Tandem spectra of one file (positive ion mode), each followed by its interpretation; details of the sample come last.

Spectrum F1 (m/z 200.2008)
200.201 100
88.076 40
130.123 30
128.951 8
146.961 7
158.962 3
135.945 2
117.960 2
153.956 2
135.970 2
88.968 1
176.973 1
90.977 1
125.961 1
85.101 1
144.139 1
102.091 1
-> C12H26NO+; most likely C12H25NO as [M+H]+. No structure assigned. Confidence 0.97. tR 576 s.
Peak assignments: 88.076 = C4H10NO+ | 130.123 = C7H16NO+ | 200.201 = precursor

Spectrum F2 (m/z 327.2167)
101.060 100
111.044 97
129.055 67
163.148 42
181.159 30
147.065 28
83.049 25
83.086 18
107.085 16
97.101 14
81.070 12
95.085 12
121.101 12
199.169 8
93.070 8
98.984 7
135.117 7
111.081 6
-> Level 3: related to the [M+H-H2O]+ ion of 3-hydroxylauroyl glutamic acid, CCCCCCCCCC(O)CC(=O)NC(CCC(=O)O)C(=O)O, with +CH -N (-0.9952 Da). That gives C18H31O5+. The link is tentative. tR 577 s.
Peak assignments: 81.070 = C6H9+ | 83.049 = C5H7O+ | 83.086 = C6H11+ | 93.070 = C7H9+ | 95.085 = C7H11+ | 97.101 = C7H13+ | 101.060 = C5H9O2+ | 107.085 = C8H11+ | 111.081 = C7H11O+ | 121.101 = C9H13+ | 129.055 = C6H9O3+ | 135.117 = C10H15+ | 147.065 = C6H11O4+ | 163.148 = C12H19+ | 181.159 = C12H21O+

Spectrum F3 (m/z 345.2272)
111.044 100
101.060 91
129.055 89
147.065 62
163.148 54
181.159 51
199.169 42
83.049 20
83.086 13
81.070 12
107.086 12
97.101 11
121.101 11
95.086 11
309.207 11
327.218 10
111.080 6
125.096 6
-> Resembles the [M+H]+ spectrum of 3-hydroxylauroyl glutamic acid (CCCCCCCCCC(O)CC(=O)NC(CCC(=O)O)C(=O)O, m/z 346.2224); the precursor differs by +CH -N. So [M+H]+ of C18H32O6. The formula is firmer than the structure. tR 577 s.
Peak assignments: 81.070 = C6H9+ | 83.049 = C5H7O+ | 83.086 = C6H11+ | 95.086 = C7H11+ | 97.101 = C7H13+ | 101.060 = C5H9O2+ | 107.086 = C8H11+ | 111.080 = C7H11O+ | 121.101 = C9H13+ | 125.096 = C8H13O+ | 129.055 = C6H9O3+ | 147.065 = C6H11O4+ | 163.148 = C12H19+ | 181.159 = C12H21O+ | 309.207 = C18H29O4+ | 327.218 = C18H31O5+

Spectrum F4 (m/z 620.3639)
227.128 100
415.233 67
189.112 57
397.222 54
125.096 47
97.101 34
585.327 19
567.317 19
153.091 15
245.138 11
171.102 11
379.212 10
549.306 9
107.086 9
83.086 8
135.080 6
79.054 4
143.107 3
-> Tentative composition C30H54NO12+. tR 578 s.
Peak assignments: 83.086 = C6H11+ | 97.101 = C7H13+ | 107.086 = C8H11+ | 125.096 = C8H13O+ | 135.080 = C9H11O+ | 153.091 = C9H13O2+ | 171.102 = C9H15O3+ | 189.112 = C9H17O4+ | 227.128 = C12H19O4+ | 245.138 = C12H21O5+ | 397.222 = C21H33O7+ | 415.233 = C21H35O8+ | 549.306 = C30H45O9+ | 567.317 = C30H47O10+ | 585.327 = C30H49O11+

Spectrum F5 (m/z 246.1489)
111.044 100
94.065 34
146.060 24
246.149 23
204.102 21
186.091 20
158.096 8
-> C15H20NO2+; most likely C15H19NO2 as [M+H]+. No structure assigned. Confidence 0.82. tR 581 s.
Peak assignments: 94.065 = C6H8N+ | 111.044 = C6H7O2+ | 146.060 = C9H8NO+ | 158.096 = C11H12N+ | 186.091 = C12H12NO+ | 204.102 = C12H14NO2+ | 246.149 = precursor

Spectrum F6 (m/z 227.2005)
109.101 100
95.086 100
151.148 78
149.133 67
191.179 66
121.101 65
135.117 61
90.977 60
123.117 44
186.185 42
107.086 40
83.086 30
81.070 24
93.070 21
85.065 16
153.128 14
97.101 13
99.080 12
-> C14H27O2+; most likely C14H26O2 as [M+H]+. No structure assigned. Confidence 0.94. tR 584 s.
Peak assignments: 81.070 = C6H9+ | 83.086 = C6H11+ | 85.065 = C5H9O+ | 93.070 = C7H9+ | 95.086 = C7H11+ | 97.101 = C7H13+ | 99.080 = C6H11O+ | 107.086 = C8H11+ | 109.101 = C8H13+ | 121.101 = C9H13+ | 123.117 = C9H15+ | 149.133 = C11H17+ | 151.148 = C11H19+ | 153.128 = C10H17O+ | 191.179 = C14H23+

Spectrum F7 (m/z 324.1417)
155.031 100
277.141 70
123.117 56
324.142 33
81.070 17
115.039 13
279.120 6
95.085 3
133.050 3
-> C14H23NNaO6+; most likely C14H23NO6 as [M+Na]+. No structure assigned. Likely class: Fatty Acyls. Confidence 0.97. tR 585 s.
Peak assignments: 81.070 = C6H9+ | 115.039 = C5H7O3+ | 123.117 = C9H15+ | 155.031 = C5H8NaO4+ | 279.120 = C13H20NaO5+ | 324.142 = precursor

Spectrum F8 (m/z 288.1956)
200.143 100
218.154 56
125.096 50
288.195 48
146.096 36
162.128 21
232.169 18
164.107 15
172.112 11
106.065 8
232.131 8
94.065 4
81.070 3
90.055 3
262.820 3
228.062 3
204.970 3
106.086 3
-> Composition C18H26NO2+; not identified further. Confidence 0.99. tR 587 s.
Peak assignments: 106.065 = C7H8N+ | 125.096 = C8H13O+ | 146.096 = C10H12N+ | 162.128 = C11H16N+ | 164.107 = C10H14NO+ | 172.112 = C12H14N+ | 200.143 = C14H18N+ | 218.154 = C14H20NO+ | 232.169 = C15H22NO+ | 288.195 = precursor

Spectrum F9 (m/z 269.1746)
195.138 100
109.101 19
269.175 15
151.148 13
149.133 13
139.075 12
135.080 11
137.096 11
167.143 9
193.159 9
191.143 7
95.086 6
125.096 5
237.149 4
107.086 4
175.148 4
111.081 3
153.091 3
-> C15H25O4+; most likely C15H24O4 as [M+H]+. No structure assigned. Confidence 0.91. tR 590 s.
Peak assignments: 95.086 = C7H11+ | 109.101 = C8H13+ | 125.096 = C8H13O+ | 135.080 = C9H11O+ | 137.096 = C9H13O+ | 139.075 = C8H11O2+ | 149.133 = C11H17+ | 151.148 = C11H19+ | 167.143 = C11H19O+ | 191.143 = C13H19O+ | 193.159 = C13H21O+ | 195.138 = C12H19O2+ | 237.149 = C14H21O3+ | 269.175 = precursor

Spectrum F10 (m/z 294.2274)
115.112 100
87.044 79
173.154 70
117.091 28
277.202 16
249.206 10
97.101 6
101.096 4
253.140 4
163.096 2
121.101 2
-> C14H32NO5+; most likely C14H28O5 as [M+NH4]+. No structure assigned. Confidence 0.98. tR 590 s.
Candidates for C14H28O5 [M+NH4]+, with the chance of each: 2-[2-(2-butoxypropoxy)propoxy]propyl formate, CCCCOC(C)COC(C)COC(C)COC=O (0.09) | CCCCOCC(C)OCC(C)OCC(C)OC=O (in silico) (0.07) | CCCCOCCCOCCCOCCCOC=O (in silico) (0.03) | 2-[2-(2-butan-2-yloxypropoxy)propoxy]propyl formate, CCC(C)OC(C)COC(C)COC(C)COC=O (0.03) | something else (0.78)
Peak assignments: 87.044 = C4H7O2+ | 97.101 = C7H13+ | 101.096 = C6H13O+ | 115.112 = C7H15O+ | 117.091 = C6H13O2+ | 173.154 = C10H21O2+ | 249.206 = C13H29O4+ | 277.202 = C14H29O5+

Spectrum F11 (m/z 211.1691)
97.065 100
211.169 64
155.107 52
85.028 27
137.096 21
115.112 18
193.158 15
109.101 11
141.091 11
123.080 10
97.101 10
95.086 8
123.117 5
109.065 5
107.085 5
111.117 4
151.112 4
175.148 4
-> C13H23O2+; most likely C13H22O2 as [M+H]+. No structure assigned. Confidence 0.96. tR 597 s.
Candidates for C13H22O2 [M+H]+, with the chance of each: 2-heptyl-6-methyl-2,3-dihydropyran-4-one, CCCCCCCC1CC(=O)C=C(C)O1 (0.22) | Cepanone, CCCCCCCCC1OC(C)=CC1=O (0.16) | something else (0.62)
Peak assignments: 85.028 = C4H5O2+ | 95.086 = C7H11+ | 97.065 = C6H9O+ | 97.101 = C7H13+ | 107.085 = C8H11+ | 109.065 = C7H9O+ | 109.101 = C8H13+ | 111.117 = C8H15+ | 115.112 = C7H15O+ | 123.080 = C8H11O+ | 123.117 = C9H15+ | 137.096 = C9H13O+ | 141.091 = C8H13O2+ | 151.112 = C10H15O+ | 155.107 = C9H15O2+ | 175.148 = C13H19+ | 193.158 = C13H21O+ | 211.169 = precursor

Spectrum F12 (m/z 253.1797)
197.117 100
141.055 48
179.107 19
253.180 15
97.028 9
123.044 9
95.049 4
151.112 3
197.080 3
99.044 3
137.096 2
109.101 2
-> Composition C15H25O3+; not identified further. Confidence 1.00. tR 597 s.
Peak assignments: 97.028 = C5H5O2+ | 123.044 = C7H7O2+ | 141.055 = C7H9O3+ | 179.107 = C11H15O2+ | 197.117 = C11H17O3+ | 253.180 = precursor

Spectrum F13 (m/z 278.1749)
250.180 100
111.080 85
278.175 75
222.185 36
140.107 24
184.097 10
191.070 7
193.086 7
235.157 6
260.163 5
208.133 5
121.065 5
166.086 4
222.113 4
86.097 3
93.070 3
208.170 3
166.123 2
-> C16H24NO3+; most likely C16H23NO3 as [M+H]+. No structure assigned. Confidence 0.75. tR 606 s.
Peak assignments: 111.080 = C7H11O+ | 121.065 = C8H9O+ | 140.107 = C8H14NO+ | 166.086 = C9H12NO2+ | 184.097 = C9H14NO3+ | 191.070 = C11H11O3+ | 193.086 = C11H13O3+ | 208.133 = C12H18NO2+ | 222.185 = C14H24NO+ | 250.180 = C15H24NO2+ | 278.175 = precursor

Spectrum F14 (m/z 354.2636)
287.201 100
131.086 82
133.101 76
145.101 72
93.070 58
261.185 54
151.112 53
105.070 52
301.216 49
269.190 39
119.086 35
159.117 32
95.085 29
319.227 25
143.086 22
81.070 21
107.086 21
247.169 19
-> Composition C20H36NO4+; not identified further. Confidence 1.00. tR 616 s.
Peak assignments: 81.070 = C6H9+ | 93.070 = C7H9+ | 95.085 = C7H11+ | 105.070 = C8H9+ | 107.086 = C8H11+ | 119.086 = C9H11+ | 131.086 = C10H11+ | 133.101 = C10H13+ | 143.086 = C11H11+ | 145.101 = C11H13+ | 151.112 = C10H15O+ | 159.117 = C12H15+ | 261.185 = C17H25O2+ | 269.190 = C19H25O+ | 287.201 = C19H27O2+ | 301.216 = C20H29O2+ | 319.227 = C20H31O3+

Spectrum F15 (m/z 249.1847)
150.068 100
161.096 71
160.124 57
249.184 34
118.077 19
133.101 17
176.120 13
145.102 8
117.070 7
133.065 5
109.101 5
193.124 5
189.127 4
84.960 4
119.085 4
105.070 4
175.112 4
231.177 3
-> Composition C16H25O2+; not identified further. Confidence 0.96. tR 617 s.
Peak assignments: 105.070 = C8H9+ | 109.101 = C8H13+ | 117.070 = C9H9+ | 118.077 = C9H10+• | 119.085 = C9H11+ | 133.065 = C9H9O+ | 133.101 = C10H13+ | 145.102 = C11H13+ | 150.068 = C9H10O2+• | 160.124 = C12H16+• | 161.096 = C11H13O+ | 176.120 = C12H16O+• | 189.127 = C13H17O+ | 249.184 = precursor

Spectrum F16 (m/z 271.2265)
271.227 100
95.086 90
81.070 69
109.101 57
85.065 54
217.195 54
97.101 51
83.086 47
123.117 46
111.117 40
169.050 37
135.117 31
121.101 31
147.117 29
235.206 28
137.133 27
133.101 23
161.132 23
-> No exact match. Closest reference: 12-Hydroxy lauric acid, O=C(O)CCCCCCCCCCCO ([M+H]+ 217.1798), shifted by +54.0470 (+C4H6). So [M+H]+ of C16H30O3. Treat the relationship as a lead only. tR 620 s.
Peak assignments: 81.070 = C6H9+ | 83.086 = C6H11+ | 85.065 = C5H9O+ | 95.086 = C7H11+ | 97.101 = C7H13+ | 109.101 = C8H13+ | 111.117 = C8H15+ | 121.101 = C9H13+ | 123.117 = C9H15+ | 133.101 = C10H13+ | 135.117 = C10H15+ | 137.133 = C10H17+ | 147.117 = C11H15+ | 217.195 = C16H25+ | 235.206 = C16H27O+ | 271.227 = precursor

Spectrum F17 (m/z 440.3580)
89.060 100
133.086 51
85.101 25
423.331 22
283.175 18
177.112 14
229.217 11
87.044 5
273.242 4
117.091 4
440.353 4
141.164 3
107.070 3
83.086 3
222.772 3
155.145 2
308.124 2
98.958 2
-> C22H50NO7+; most likely C22H46O7 as [M+NH4]+. No structure assigned. Likely class: Organooxygen compounds. Confidence 0.99. tR 622 s.
Candidates for C22H46O7 [M+NH4]+, with the chance of each: CCCCCCCCCCOCCOCCOCCOCCOCCOCCO (0.45) | CC(C)CCCCCCCOCCOCCOCCOCCOCCOCCO (0.06) | something else (0.49)
Peak assignments: 85.101 = C6H13+ | 87.044 = C4H7O2+ | 89.060 = C4H9O2+ | 133.086 = C6H13O3+ | 177.112 = C8H17O4+ | 229.217 = C14H29O2+ | 283.175 = C12H27O7+ | 423.331 = C22H47O7+

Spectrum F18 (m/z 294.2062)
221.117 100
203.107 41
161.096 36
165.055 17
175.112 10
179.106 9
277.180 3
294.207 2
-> Composition C17H28NO3+; not identified further. Likely class: Benzene and substituted derivatives. Confidence 1.00. tR 623 s.
Peak assignments: 161.096 = C11H13O+ | 165.055 = C9H9O3+ | 175.112 = C12H15O+ | 179.106 = C11H15O2+ | 221.117 = C13H17O3+ | 294.207 = precursor

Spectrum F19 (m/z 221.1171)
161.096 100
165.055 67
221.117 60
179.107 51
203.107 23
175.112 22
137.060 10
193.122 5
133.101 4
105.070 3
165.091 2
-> Composition C13H17O3+; not identified further. Confidence 1.00. tR 623 s.
Peak assignments: 133.101 = C10H13+ | 137.060 = C8H9O2+ | 161.096 = C11H13O+ | 165.055 = C9H9O3+ | 175.112 = C12H15O+ | 179.107 = C11H15O2+ | 193.122 = C12H17O2+ | 203.107 = C13H15O2+ | 221.117 = precursor

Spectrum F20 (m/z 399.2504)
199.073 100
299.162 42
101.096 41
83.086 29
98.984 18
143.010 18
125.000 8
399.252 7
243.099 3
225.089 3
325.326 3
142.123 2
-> C18H39O7P, seen as [M+H]+. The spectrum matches Tri(butoxyethyl)phosphate, CCCCOCCOP(=O)(OCCOCCCC)OCCOCCCC (MSI level 2). Belongs to Organic acids and derivatives / Organic phosphoric acids and derivatives. tR 626 s.
Peak assignments: 83.086 = C6H11+ | 98.984 = H4O4P+ | 101.096 = C6H13O+ from *CCOCCCC | 125.000 = C2H6O4P+ | 143.010 = C2H8O5P+ | 199.073 = C6H16O5P+ | 225.089 = C8H18O5P+ | 243.099 = C8H20O6P+ | 299.162 = C12H28O6P+ from *OP(=O)(OCCOCCCC)OCCOCCCC | 399.252 = precursor

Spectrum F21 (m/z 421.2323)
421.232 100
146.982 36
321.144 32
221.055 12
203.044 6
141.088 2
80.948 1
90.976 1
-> C18H39NaO7P+; most likely C18H39O7P as [M+Na]+. No structure assigned. Likely class: Organic phosphoric acids and derivatives. Confidence 1.00. tR 626 s.
Candidates for C18H39O7P [M+Na]+, with the chance of each: Tri(butoxyethyl)phosphate, CCCCOCCOP(=O)(OCCOCCCC)OCCOCCCC (0.17) | something else (0.83)
Peak assignments: 141.088 = C6H14NaO2+ | 146.982 = C2H5NaO4P+ | 203.044 = C6H13NaO4P+ | 221.055 = C6H15NaO5P+ | 321.144 = C12H27NaO6P+ | 421.232 = precursor

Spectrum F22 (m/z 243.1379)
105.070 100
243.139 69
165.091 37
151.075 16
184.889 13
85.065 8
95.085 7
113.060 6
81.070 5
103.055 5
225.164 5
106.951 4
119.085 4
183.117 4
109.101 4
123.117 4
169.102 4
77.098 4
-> C16H19O2+; most likely C16H18O2 as [M+H]+. No structure assigned. Likely class: Stilbenes. Confidence 0.95. tR 627 s.
Candidates for C16H18O2 [M+H]+, with the chance of each: Benzene, 1,3-dimethoxy-5-(2-phenylethyl)-, COc1cc(CCc2ccccc2)cc(OC)c1 (0.24) | something else (0.76)
Peak assignments: 81.070 = C6H9+ | 85.065 = C5H9O+ | 95.085 = C7H11+ | 103.055 = C8H7+ | 105.070 = C8H9+ | 109.101 = C8H13+ | 113.060 = C6H9O2+ | 119.085 = C9H11+ | 123.117 = C9H15+ | 151.075 = C9H11O2+ | 165.091 = C10H13O2+ | 183.117 = C14H15+ | 243.139 = precursor

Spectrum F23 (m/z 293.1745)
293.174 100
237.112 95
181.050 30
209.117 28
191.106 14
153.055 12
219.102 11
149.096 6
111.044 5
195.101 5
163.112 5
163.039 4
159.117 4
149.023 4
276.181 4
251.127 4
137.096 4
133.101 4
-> C17H25O4+; most likely C17H24O4 as [M+H]+. No structure assigned. Confidence 0.81. tR 628 s.
Peak assignments: 111.044 = C6H7O2+ | 149.096 = C10H13O+ | 153.055 = C8H9O3+ | 159.117 = C12H15+ | 163.039 = C9H7O3+ | 163.112 = C11H15O+ | 181.050 = C9H9O4+ | 191.106 = C12H15O2+ | 195.101 = C11H15O3+ | 209.117 = C12H17O3+ | 219.102 = C13H15O3+ | 237.112 = C13H17O4+ | 293.174 = precursor

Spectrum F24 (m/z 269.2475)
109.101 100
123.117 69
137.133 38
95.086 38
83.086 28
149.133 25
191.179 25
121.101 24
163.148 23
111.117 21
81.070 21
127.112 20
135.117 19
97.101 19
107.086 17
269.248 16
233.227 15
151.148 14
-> C17H33O2+; most likely C17H32O2 as [M+H]+. No structure assigned. Confidence 0.83. tR 633 s.
Peak assignments: 81.070 = C6H9+ | 83.086 = C6H11+ | 95.086 = C7H11+ | 97.101 = C7H13+ | 107.086 = C8H11+ | 109.101 = C8H13+ | 111.117 = C8H15+ | 121.101 = C9H13+ | 123.117 = C9H15+ | 127.112 = C8H15O+ | 135.117 = C10H15+ | 137.133 = C10H17+ | 151.148 = C11H19+ | 191.179 = C14H23+ | 233.227 = C17H29+ | 269.248 = precursor

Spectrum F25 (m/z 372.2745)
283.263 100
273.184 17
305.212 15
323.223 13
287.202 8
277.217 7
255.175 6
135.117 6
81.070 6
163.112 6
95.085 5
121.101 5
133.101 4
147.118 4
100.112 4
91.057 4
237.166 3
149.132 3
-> C20H38NO5+; most likely C20H34O5 as [M+NH4]+. No structure assigned. Confidence 0.96. tR 638 s.
Peak assignments: 81.070 = C6H9+ | 95.085 = C7H11+ | 121.101 = C9H13+ | 133.101 = C10H13+ | 135.117 = C10H15+ | 163.112 = C11H15O+ | 255.175 = C18H23O+ | 273.184 = C18H25O2+ | 277.217 = C18H29O2+ | 283.263 = C18H35O2+ | 305.212 = C19H29O3+ | 323.223 = C19H31O4+

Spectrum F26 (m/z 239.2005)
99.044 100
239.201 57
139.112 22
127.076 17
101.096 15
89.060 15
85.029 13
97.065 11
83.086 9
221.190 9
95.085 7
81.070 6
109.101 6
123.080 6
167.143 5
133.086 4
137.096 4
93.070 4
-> Composition C15H27O2+; not identified further. Confidence 1.00. tR 639 s.
Peak assignments: 81.070 = C6H9+ | 83.086 = C6H11+ | 85.029 = C4H5O2+ | 95.085 = C7H11+ | 97.065 = C6H9O+ | 99.044 = C5H7O2+ | 101.096 = C6H13O+ | 109.101 = C8H13+ | 123.080 = C8H11O+ | 127.076 = C7H11O2+ | 137.096 = C9H13O+ | 139.112 = C9H15O+ | 167.143 = C11H19O+ | 221.190 = C15H25O+ | 239.201 = precursor

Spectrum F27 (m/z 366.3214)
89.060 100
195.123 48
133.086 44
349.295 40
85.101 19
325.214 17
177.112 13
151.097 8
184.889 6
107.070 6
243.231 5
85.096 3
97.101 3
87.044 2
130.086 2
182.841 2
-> C19H44NO5+; most likely C19H40O5 as [M+NH4]+. No structure assigned. Likely class: Organooxygen compounds. Confidence 0.98. tR 641 s.
Candidates for C19H40O5 [M+NH4]+, with the chance of each: 2-[2-[2-(2-undecoxyethoxy)ethoxy]ethoxy]ethanol, CCCCCCCCCCCOCCOCCOCCOCCO (0.49) | something else (0.51)
Peak assignments: 85.101 = C6H13+ | 107.070 = C4H11O3+ | 151.097 = C6H15O4+ | 195.123 = C8H19O5+ | 349.295 = C19H41O5+

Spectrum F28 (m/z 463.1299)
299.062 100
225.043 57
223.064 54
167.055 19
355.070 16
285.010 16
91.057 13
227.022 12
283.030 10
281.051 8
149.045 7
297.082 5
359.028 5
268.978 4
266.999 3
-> Composition C23H22F3N2O3S+; not identified further. Confidence 0.92. tR 654 s.
Peak assignments: 91.057 = C4H11S+ | 359.028 = C17H9F2N2O3S+

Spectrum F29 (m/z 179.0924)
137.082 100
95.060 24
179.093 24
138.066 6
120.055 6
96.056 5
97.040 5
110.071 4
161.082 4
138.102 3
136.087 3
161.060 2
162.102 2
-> Composition C8H11N4O+; not identified further. Confidence 1.00. tR 664 s.
Peak assignments: 95.060 = C5H7N2+ | 96.056 = C4H6N3+ | 97.040 = C4H5N2O+ | 110.071 = C5H8N3+ | 120.055 = C6H6N3+ | 137.082 = C6H9N4+ | 138.066 = C6H8N3O+ | 179.093 = precursor

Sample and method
Source given for the study: environmental samples
Mass spectrometer: Q Exactive
Study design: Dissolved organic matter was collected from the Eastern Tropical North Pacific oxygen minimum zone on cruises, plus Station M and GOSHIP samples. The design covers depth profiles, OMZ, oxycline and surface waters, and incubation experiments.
Extract: solid phase extraction (PPL), methanol
Method: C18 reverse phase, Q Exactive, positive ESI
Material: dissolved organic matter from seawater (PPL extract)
Project: Lab ETNP 2017 and 2018
Tags: DOM, marine metabolomes
Repository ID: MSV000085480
